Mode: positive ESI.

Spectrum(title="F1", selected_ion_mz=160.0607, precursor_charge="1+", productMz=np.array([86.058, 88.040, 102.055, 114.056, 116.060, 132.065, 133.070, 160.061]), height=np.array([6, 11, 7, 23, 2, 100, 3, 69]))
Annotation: Ion formula C6H10NO4+; adduct and structure open. Estimated probability 0.96. Retention 18 s.
Peak formulas, by exact mass: 86.058 C4H8NO+; 88.040 C3H6NO2+; 102.055 C4H8NO2+; 114.056 C5H8NO2+; 132.065 C5H10NO3+; 160.061 C6H10NO4+ (precursor)

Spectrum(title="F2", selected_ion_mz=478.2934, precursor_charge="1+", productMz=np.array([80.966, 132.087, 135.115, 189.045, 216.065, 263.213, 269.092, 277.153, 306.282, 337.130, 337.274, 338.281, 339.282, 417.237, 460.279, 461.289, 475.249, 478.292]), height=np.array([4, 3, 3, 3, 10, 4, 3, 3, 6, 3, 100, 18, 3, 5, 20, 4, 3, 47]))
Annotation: lysophosphatidylethanolamine; LPE 18:2; C23H44NO7P; [M+H]+. Retention 252 s.
Peak formulas, by exact mass: 306.282 C20H36NO+; 337.274 C21H37O3+; 338.281 C17H41NO3P+; 417.237 C21H38O6P+; 460.279 C23H43NO6P+; 478.292 C23H45NO7P+ (precursor)

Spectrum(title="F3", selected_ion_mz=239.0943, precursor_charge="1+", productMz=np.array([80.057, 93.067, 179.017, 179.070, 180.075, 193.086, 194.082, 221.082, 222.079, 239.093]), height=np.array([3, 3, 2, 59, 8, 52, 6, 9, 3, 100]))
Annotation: Ion C12H15O5+, likely [M+H]+ of C12H14O5; structure open. Estimated probability 0.96. Retention 161 s.
Structure candidates for C12H14O5 [M+H]+, most likely first: 3-carboxy-4-methyl-5-propylene-2-furanpropanoic acid, CC=Cc1oc(CCC(=O)O)c(C(=O)O)c1C 0.21; 3,4-dimethyl-5-carboxyethyl-2-furanacrylic acid, Cc1c(C=CC(=O)O)oc(CCC(=O)O)c1C 0.04; none of these 0.75
Peak formulas, by exact mass: 179.070 C10H11O3+; 193.086 C11H13O3+; 221.082 C12H13O4+; 239.093 C12H15O5+ (precursor)

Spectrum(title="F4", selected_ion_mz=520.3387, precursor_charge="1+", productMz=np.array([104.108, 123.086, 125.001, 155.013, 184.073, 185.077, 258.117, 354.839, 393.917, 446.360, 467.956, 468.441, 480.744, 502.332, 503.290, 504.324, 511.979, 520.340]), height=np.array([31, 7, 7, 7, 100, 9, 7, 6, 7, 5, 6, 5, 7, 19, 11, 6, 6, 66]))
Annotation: lysophosphatidylcholine; LPC 18:2; C26H50NO7P; [M+H]+. Double-bond position and branching are not determined. Retention 255 s.
Peak formulas, by exact mass: 104.108 C5H14NO+; 125.001 C2H6O4P+; 184.073 C5H15NO4P+; 502.332 C26H49NO6P+; 520.340 C26H51NO7P+ (precursor)

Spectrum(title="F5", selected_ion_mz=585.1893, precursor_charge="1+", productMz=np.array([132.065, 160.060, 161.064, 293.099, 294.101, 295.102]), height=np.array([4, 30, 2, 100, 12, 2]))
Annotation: Ion formula C20H33N4O16+; adduct and structure open. Class: Carboxylic acids and derivatives. Estimated probability 0.98. Retention 18 s.
Peak formulas, by exact mass: 160.060 C6H10NO4+

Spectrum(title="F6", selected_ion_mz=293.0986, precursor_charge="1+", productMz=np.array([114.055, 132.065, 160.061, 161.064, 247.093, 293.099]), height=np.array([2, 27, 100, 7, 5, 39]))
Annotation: Best structure, with high confidence: EDTA, O=C(O)CN(CCN(CC(=O)O)CC(=O)O)CC(=O)O (C10H16N2O8, [M+H]+). Class: Carboxylic acids and derivatives. Estimated probability 0.94. Retention 18 s.
Structure candidates for C10H16N2O8 [M+H]+, most likely first: EDTA, O=C(O)CN(CCN(CC(=O)O)CC(=O)O)CC(=O)O 0.94; none of these 0.06
Peak formulas, by exact mass: 132.065 C5H10NO3+; 160.061 C6H10NO4+ (piece *CCN(CC(=O)O)CC(=O)O); 247.093 C9H15N2O6+; 293.099 C10H17N2O8+ (precursor)

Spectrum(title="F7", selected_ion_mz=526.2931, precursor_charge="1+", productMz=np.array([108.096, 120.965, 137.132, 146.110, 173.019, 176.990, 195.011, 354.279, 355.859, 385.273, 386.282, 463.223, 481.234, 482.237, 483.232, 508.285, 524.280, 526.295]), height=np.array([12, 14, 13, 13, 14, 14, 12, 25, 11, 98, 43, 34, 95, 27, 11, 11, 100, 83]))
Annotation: Lipid: LPE 22:6 (C27H44NO7P, [M+H]+). Retention 253 s.
Peak formulas, by exact mass: 137.132 C10H17+; 173.019 C3H10O6P+; 385.273 C25H37O3+; 386.282 C21H41NO3P+; 463.223 C25H36O6P+; 481.234 C25H38O7P+; 508.285 C27H43NO6P+; 526.295 C27H45NO7P+ (precursor)

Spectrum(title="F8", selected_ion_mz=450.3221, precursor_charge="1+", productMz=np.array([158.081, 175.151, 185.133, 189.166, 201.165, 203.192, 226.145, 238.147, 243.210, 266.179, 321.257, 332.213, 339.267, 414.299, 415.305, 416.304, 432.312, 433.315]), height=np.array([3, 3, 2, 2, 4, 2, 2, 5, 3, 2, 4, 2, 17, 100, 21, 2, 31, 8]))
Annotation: Glycoursodeoxycholic acid, C26H43NO5, [M+H]+, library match (level 2). SMILES CC(CCC(=O)NCC(=O)O)C1CCC2C3C(O)CC4CC(O)CCC4(C)C3CCC12C Alternative with the same formula: Glycohyodeoxycholic acid (CC(CCC(=O)NCC(=O)O)C1CCC2C3CC(O)C4CC(O)CCC4(C)C3CCC12C). Compound class: Steroids and steroid derivatives. Retention 224 s.
Peak formulas, by exact mass: 158.081 C7H12NO3+; 185.133 C14H17+; 189.166 C14H21+; 201.165 C15H21+; 321.257 C24H33+; 339.267 C24H35O+; 414.299 C26H40NO3+; 432.312 C26H42NO4+

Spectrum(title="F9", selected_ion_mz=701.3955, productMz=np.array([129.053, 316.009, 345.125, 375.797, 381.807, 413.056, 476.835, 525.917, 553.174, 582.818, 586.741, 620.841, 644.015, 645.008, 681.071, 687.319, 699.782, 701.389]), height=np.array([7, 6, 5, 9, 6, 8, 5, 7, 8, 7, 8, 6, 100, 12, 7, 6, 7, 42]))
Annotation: Unknown. Retention 165 s.

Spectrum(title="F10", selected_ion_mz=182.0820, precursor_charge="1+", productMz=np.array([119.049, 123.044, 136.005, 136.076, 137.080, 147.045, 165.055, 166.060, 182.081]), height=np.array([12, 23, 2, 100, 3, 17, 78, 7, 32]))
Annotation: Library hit: Tyrosine; C9H11NO3; [M+H]+; NC(Cc1ccc(O)cc1)C(=O)O. Belongs to Organic acids and derivatives > Carboxylic acids and derivatives. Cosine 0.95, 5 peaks. Retention 21 s.
Peak formulas, by exact mass: 119.049 C8H7O+; 123.044 C7H7O2+; 136.076 C8H10NO+; 147.045 C9H7O2+; 165.055 C9H9O3+; 182.081 C9H12NO3+ (precursor)

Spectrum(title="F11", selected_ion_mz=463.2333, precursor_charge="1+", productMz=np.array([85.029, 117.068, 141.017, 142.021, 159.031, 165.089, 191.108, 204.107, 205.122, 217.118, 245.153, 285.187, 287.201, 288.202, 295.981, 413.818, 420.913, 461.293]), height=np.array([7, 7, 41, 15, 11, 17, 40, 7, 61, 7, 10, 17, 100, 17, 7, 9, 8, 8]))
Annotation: Ion formula C25H35O8+; adduct and structure open. Estimated probability 0.97. Retention 229 s.
Peak formulas, by exact mass: 85.029 C4H5O2+; 117.068 C9H9+; 141.017 C6H5O4+; 165.089 C10H13O2+; 191.108 C12H15O2+; 205.122 C13H17O2+; 245.153 C16H21O2+; 285.187 C19H25O2+; 287.201 C19H27O2+

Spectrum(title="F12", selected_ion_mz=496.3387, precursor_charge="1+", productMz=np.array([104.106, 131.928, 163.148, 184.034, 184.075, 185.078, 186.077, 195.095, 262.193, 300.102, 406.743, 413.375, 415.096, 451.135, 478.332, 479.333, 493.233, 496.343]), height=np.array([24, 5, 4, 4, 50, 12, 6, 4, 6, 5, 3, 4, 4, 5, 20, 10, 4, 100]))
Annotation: [M+H]+ of LPC 16:0, C24H50NO7P (rule-based lipid annotation). Retention 260 s.
Peak formulas, by exact mass: 104.106 C5H14NO+; 163.148 C12H19+; 478.332 C24H49NO6P+; 496.343 C24H51NO7P+ (precursor)

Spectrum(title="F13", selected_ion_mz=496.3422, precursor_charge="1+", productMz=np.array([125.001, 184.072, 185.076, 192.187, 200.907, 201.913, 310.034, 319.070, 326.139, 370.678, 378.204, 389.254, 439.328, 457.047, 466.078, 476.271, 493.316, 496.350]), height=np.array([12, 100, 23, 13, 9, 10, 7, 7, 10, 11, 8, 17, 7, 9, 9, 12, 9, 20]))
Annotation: Ion formula C24H51NO7P+; adduct and structure open. Class: Glycerophospholipids. Estimated probability 0.96. Retention 257 s.
Peak formulas, by exact mass: 125.001 C2H6O4P+; 184.072 C5H15NO4P+; 326.139 C12H25NO7P+

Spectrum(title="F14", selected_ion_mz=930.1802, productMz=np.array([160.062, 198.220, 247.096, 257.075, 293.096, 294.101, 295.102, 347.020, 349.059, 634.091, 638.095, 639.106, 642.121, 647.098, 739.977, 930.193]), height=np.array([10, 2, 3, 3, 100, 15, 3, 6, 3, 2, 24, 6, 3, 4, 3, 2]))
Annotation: Not annotated. Retention 27 s.

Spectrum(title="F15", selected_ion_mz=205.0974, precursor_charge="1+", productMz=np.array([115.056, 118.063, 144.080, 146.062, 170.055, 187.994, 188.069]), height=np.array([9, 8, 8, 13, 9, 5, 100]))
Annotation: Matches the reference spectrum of Tryptophan. Formula C11H12N2O2, ion [M+H]+, structure NC(Cc1c[nH]c2ccccc12)C(=O)O. Could also be O=C(O)CNCc1c[nH]c2ccccc12. Belongs to Organoheterocyclic compounds / Indoles and derivatives. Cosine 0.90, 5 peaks. Retention 75 s.
Peak formulas, by exact mass: 144.080 C10H10N+; 188.069 C11H10NO2+

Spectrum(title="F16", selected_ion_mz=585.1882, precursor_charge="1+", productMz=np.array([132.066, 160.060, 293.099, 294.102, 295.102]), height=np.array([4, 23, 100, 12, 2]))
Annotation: Ion formula C20H33N4O16+; adduct and structure open. Class: Carboxylic acids and derivatives. Estimated probability 0.98. Retention 20 s.
Peak formulas, by exact mass: 160.060 C6H10NO4+

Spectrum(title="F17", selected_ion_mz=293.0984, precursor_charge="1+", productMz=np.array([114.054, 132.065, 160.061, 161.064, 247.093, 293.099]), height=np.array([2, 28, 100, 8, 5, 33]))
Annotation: Best structure, with high confidence: EDTA, O=C(O)CN(CCN(CC(=O)O)CC(=O)O)CC(=O)O (C10H16N2O8, [M+H]+). Class: Carboxylic acids and derivatives. Estimated probability 0.94. Retention 16 s.
Structure candidates for C10H16N2O8 [M+H]+, most likely first: EDTA, O=C(O)CN(CCN(CC(=O)O)CC(=O)O)CC(=O)O 0.94; none of these 0.06
Peak formulas, by exact mass: 132.065 C5H10NO3+; 160.061 C6H10NO4+ (piece *CCN(CC(=O)O)CC(=O)O); 247.093 C9H15N2O6+; 293.099 C10H17N2O8+ (precursor)

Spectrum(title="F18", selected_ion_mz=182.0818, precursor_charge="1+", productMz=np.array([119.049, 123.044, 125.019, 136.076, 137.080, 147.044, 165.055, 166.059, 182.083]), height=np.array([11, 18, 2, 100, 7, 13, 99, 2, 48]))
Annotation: Tyrosine, C9H11NO3, [M+H]+, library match (level 2). SMILES O=C(O)C(N)Cc1ccc(O)cc1. Compound class: Carboxylic acids and derivatives. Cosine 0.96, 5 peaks. Retention 23 s.
Peak formulas, by exact mass: 119.049 C8H7O+; 123.044 C7H7O2+; 136.076 C8H10NO+; 147.044 C9H7O2+; 165.055 C9H9O3+; 182.083 C9H12NO3+ (precursor)

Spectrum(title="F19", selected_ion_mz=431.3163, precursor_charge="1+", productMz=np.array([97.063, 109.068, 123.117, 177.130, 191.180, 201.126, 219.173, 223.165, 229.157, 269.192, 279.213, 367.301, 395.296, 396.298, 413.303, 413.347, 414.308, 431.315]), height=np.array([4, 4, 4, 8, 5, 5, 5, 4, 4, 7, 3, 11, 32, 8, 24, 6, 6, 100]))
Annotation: Ion formula C27H43O4+; adduct and structure open. Estimated probability 0.99. Retention 263 s.
Peak formulas, by exact mass: 123.117 C9H15+; 191.180 C14H23+; 201.126 C14H17O+; 219.173 C15H23O+; 229.157 C16H21O+; 269.192 C19H25O+; 367.301 C26H39O+; 395.296 C27H39O2+; 413.303 C27H41O3+; 431.315 C27H43O4+ (precursor)

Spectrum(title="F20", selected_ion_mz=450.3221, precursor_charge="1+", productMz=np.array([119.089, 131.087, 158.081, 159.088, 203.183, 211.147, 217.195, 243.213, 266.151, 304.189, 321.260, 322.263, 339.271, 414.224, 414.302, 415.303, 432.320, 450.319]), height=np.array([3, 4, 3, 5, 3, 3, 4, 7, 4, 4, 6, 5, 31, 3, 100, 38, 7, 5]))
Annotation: [M+H]+ of C26H43NO5: Glycoursodeoxycholic acid, CC(CCC(=O)NCC(=O)O)C1CCC2C3C(O)CC4CC(O)CCC4(C)C3CCC12C, or an isomer much like it. Class: Steroids and steroid derivatives. Estimated probability 0.94. Retention 226 s.
Peak formulas, by exact mass: 243.213 C18H27+; 304.189 C18H26NO3+; 339.271 C24H35O+; 414.302 C26H40NO3+; 450.319 C26H44NO5+ (precursor)

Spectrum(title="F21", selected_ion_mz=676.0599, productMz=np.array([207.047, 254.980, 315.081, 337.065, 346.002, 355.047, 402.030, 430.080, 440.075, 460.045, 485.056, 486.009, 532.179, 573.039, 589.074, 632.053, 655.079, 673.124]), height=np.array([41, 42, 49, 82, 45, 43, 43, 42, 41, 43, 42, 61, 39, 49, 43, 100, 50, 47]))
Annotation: Unassigned. Retention 30 s.

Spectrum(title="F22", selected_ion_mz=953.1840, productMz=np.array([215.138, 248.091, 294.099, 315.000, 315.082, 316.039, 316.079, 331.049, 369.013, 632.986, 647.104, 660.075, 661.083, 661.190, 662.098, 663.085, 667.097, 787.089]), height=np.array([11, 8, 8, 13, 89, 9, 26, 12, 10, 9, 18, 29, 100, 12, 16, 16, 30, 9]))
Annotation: Unassigned. Retention 30 s.

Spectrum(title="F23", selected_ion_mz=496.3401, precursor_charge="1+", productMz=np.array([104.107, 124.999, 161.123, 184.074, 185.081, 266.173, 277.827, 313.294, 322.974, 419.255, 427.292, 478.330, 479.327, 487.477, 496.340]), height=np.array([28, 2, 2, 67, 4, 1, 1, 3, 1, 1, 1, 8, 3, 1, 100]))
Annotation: [M+H]+ of LPC 16:0, C24H50NO7P (rule-based lipid annotation). The spectrum gives chain length, not branching or attachment site. Retention 261 s.
Peak formulas, by exact mass: 104.107 C5H14NO+; 184.074 C5H15NO4P+; 185.081 C9H13O4+; 478.330 C24H49NO6P+; 496.340 C24H51NO7P+ (precursor)

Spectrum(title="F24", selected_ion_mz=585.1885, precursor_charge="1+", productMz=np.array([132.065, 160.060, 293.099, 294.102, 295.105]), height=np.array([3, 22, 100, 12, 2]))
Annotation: Ion formula C20H33N4O16+; adduct and structure open. Class: Carboxylic acids and derivatives. Estimated probability 0.98. Retention 19 s.
Peak formulas, by exact mass: 160.060 C6H10NO4+

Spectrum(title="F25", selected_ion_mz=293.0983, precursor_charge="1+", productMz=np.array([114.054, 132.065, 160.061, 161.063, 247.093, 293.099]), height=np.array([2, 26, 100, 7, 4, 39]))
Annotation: C10H16N2O8, seen as [M+H]+. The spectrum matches EDTA, C(=O)(O)CN(CCN(CC(=O)O)CC(=O)O)CC(=O)O (MSI level 2). (Carboxylic acids and derivatives). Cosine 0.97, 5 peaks. Retention 17 s.
Peak formulas, by exact mass: 114.054 C5H8NO2+; 132.065 C5H10NO3+; 160.061 C6H10NO4+ (piece *CCN(CC(=O)O)CC(=O)O); 247.093 C9H15N2O6+; 293.099 C10H17N2O8+ (precursor)

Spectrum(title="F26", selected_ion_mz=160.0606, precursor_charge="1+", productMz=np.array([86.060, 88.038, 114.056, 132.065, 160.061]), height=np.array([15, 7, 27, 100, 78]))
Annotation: Ion formula C6H10NO4+; adduct and structure open. Possibly formed in the source. Estimated probability 0.96. Retention 18 s.
Peak formulas, by exact mass: 86.060 C4H8NO+; 88.038 C3H6NO2+; 114.056 C5H8NO2+; 132.065 C5H10NO3+; 160.061 C6H10NO4+ (precursor)

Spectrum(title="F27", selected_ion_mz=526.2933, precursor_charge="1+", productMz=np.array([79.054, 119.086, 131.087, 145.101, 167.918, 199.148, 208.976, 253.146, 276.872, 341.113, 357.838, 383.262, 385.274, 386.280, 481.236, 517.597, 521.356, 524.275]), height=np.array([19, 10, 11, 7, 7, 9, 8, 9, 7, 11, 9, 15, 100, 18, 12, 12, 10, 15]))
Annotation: LPE 22:6, C27H44NO7P, [M+H]+; lysophosphatidylethanolamine by its class-specific fragments. Retention 250 s.
Peak formulas, by exact mass: 79.054 C6H7+; 119.086 C9H11+; 131.087 C10H11+; 145.101 C11H13+; 199.148 C15H19+; 341.113 C16H22O6P+; 383.262 C25H35O3+; 385.274 C25H37O3+; 481.236 C25H38O7P+

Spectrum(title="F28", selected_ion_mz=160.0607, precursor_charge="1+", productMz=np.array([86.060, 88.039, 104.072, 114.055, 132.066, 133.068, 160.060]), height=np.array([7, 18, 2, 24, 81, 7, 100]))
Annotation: Ion formula C6H10NO4+; adduct and structure open. Possibly formed in the source. Estimated probability 0.96. Retention 19 s.
Peak formulas, by exact mass: 86.060 C4H8NO+; 88.039 C3H6NO2+; 114.055 C5H8NO2+; 132.066 C5H10NO3+; 160.060 C6H10NO4+ (precursor)

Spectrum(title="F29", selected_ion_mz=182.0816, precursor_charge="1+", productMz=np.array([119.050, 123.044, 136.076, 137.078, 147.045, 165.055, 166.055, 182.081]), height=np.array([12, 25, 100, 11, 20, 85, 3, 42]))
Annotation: [M+H]+, C9H11NO3, NC(Cc1ccc(O)cc1)C(=O)O, Tyrosine [level 2] Regioisomers cannot be ruled out by MS2. Compound class: Organic acids and derivatives > Carboxylic acids and derivatives. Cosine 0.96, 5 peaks. Retention 22 s.
Peak formulas, by exact mass: 119.050 C8H7O+; 123.044 C7H7O2+; 136.076 C8H10NO+; 147.045 C9H7O2+; 165.055 C9H9O3+; 182.081 C9H12NO3+ (precursor)

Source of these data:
Organism: Homo sapiens
Mass spectrometer: maXis
Preparation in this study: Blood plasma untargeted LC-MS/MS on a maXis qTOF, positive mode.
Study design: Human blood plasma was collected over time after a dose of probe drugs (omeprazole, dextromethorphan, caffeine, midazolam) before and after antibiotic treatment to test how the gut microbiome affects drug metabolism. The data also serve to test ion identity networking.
Material: blood plasma
Treatment: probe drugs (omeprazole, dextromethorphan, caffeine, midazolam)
Time: 480 min after dosing
Clinical group: after antibiotics
Study: INN - Drug Metabolism Blood
Tags: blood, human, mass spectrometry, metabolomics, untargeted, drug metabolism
